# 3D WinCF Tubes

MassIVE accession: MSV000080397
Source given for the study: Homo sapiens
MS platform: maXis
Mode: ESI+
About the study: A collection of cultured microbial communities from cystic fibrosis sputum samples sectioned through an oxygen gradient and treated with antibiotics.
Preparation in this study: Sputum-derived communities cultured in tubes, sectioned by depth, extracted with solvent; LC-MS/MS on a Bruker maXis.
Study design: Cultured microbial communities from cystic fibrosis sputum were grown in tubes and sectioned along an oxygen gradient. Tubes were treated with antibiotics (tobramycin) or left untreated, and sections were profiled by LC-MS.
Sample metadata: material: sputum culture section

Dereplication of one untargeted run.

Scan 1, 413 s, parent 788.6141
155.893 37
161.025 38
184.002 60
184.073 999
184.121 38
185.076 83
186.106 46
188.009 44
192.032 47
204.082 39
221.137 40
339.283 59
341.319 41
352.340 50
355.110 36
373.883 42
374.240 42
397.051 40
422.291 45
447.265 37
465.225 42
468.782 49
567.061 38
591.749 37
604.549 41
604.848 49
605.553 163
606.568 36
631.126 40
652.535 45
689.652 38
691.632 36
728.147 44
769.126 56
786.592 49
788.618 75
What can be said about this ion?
PC 36:1, C44H86NO8P, [M+H]+; phosphatidylcholine by its class-specific fragments. Sum composition; the individual chains are not resolved.
Peak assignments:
- 788.618 precursor
- 605.553 C39H73O4+
- 422.291 C24H40NO5+
- 341.319 C25H41+
- 188.009 C6H7NO4P+

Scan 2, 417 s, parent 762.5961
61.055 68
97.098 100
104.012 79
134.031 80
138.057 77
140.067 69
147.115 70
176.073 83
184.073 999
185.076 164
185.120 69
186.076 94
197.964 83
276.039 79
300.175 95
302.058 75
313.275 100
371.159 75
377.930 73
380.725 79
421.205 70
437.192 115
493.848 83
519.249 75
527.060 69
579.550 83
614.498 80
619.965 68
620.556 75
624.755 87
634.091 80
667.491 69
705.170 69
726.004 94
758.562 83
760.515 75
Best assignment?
PC 34:0, C42H84NO8P, [M+H]+; phosphatidylcholine by its class-specific fragments.
Peak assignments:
- 579.550 C41H71O+
- 371.159 C18H28O6P+
- 147.115 C11H15+

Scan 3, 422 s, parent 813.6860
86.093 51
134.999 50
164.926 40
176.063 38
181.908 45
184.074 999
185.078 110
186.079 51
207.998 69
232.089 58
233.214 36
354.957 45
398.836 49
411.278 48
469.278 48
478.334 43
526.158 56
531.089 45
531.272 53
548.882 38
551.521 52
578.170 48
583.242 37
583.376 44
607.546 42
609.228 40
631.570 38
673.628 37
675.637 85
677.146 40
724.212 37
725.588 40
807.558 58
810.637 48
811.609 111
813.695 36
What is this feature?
Lipid: SM 42:2;O2 (C47H93N2O6P, [M+H]+). Only the total of carbons and double bonds is known.
